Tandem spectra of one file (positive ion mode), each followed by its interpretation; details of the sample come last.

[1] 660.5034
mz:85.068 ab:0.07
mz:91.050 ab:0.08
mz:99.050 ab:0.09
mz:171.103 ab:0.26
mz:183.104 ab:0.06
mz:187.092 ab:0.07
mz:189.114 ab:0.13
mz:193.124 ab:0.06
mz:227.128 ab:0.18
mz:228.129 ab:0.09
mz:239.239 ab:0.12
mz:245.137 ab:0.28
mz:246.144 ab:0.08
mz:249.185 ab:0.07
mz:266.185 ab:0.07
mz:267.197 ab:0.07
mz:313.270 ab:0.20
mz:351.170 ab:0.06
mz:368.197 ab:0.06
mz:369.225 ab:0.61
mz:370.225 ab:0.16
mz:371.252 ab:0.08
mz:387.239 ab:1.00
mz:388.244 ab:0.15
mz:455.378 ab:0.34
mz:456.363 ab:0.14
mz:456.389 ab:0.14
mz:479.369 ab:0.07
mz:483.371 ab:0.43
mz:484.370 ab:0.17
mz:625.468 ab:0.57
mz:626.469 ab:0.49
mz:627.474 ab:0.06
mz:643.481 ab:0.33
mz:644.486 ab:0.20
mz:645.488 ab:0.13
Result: Ion formula C36H70NO9+; adduct and structure open. Retention 499 s.
Fragment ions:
643.481: C36H67O9+ loss of NH3
625.468: C36H65O8+ loss of H2O + NH3
483.371: C28H51O6+ loss of C8H19NO3
387.239: C20H35O7+
267.197: C16H27O3+
249.185: C16H25O2+
245.137: C12H21O5+
227.128: C12H19O4+

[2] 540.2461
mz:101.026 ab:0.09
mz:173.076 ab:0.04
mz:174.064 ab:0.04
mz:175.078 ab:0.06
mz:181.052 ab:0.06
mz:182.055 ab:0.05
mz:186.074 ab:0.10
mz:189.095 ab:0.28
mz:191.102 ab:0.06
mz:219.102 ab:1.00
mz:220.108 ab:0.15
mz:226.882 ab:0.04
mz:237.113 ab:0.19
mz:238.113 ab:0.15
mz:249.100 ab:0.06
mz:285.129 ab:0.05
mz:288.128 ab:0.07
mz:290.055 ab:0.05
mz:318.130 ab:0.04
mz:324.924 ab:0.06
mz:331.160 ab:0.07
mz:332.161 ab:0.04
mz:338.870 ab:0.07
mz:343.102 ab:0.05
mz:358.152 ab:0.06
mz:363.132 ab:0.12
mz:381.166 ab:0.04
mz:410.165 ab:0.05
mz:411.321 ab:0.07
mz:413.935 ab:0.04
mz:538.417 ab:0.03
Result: Likely formula C26H34O11 ([M+NH4]+, ion C26H38NO11+). Class: Lignan glycosides. Retention 166 s.
Fragment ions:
410.165: C16H28NO11+ loss of C10H10
343.102: C15H19O9+ loss of C11H19NO2
331.160: C12H27O10+
288.128: C9H22NO9+
285.129: C21H17O+
237.113: C13H17O4+
219.102: C13H15O3+
Possible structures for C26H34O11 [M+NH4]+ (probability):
Isolariciresinol 9'-O-glucoside, COc1cc(C2c3cc(O)c(OC)cc3CC(CO)C2COC2OC(CO)C(O)C(O)C2O)ccc1O 11%
Isolariciresinol 9-O-glucoside, COc1cc(C2c3cc(O)c(OC)cc3CC(COC3OC(CO)C(O)C(O)C3O)C2CO)ccc1O 7%
none of these 82%

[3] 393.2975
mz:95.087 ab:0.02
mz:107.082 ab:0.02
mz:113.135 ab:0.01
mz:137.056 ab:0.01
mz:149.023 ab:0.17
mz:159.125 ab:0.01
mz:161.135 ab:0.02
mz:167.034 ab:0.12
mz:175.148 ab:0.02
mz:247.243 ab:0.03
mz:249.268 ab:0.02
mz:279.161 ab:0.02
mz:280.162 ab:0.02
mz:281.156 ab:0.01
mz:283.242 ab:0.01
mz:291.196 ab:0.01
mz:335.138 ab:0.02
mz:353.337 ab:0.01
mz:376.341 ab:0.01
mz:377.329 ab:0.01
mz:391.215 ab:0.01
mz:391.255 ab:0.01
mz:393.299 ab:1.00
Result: Ion formula C24H41O4+; adduct and structure open. Retention 505 s.
Fragment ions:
393.299: C24H41O4+ precursor
291.196: C18H27O3+ loss of C6H14O
283.242: C21H31+ loss of C3H10O4
279.161: C16H23O4+ loss of C8H18
247.243: C18H31+ loss of C6H10O4
175.148: C13H19+
167.034: C8H7O4+
149.023: C8H5O3+

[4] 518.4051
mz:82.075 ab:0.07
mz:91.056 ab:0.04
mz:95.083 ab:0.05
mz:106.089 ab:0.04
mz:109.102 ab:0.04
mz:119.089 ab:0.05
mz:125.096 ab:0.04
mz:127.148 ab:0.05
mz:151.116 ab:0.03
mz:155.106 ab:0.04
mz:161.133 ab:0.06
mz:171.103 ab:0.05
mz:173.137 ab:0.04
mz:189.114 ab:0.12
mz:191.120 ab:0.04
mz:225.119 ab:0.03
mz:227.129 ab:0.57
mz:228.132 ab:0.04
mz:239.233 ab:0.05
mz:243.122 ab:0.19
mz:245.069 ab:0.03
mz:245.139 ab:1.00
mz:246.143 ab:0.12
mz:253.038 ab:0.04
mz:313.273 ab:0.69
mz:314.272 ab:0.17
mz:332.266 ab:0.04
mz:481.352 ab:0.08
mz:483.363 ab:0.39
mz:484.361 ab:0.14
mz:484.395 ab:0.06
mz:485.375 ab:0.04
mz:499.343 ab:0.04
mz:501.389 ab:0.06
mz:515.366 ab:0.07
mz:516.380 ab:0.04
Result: Ion formula C28H56NO7+; adduct and structure open. Class: Glycerolipids. Retention 467 s.
Fragment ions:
484.361: C27H50NO6+ loss of CH6O
483.363: C28H51O6+ loss of H2O + NH3
313.273: C19H37O3+
245.139: C12H21O5+
243.122: C12H19O5+
161.133: C12H17+
155.106: C9H15O2+
127.148: C9H19+
109.102: C8H13+

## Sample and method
Acquired on: maXis
Study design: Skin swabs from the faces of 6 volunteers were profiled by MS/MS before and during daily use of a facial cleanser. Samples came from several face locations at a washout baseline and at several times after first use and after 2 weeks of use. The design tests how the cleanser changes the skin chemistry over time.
Run type: blank
Study: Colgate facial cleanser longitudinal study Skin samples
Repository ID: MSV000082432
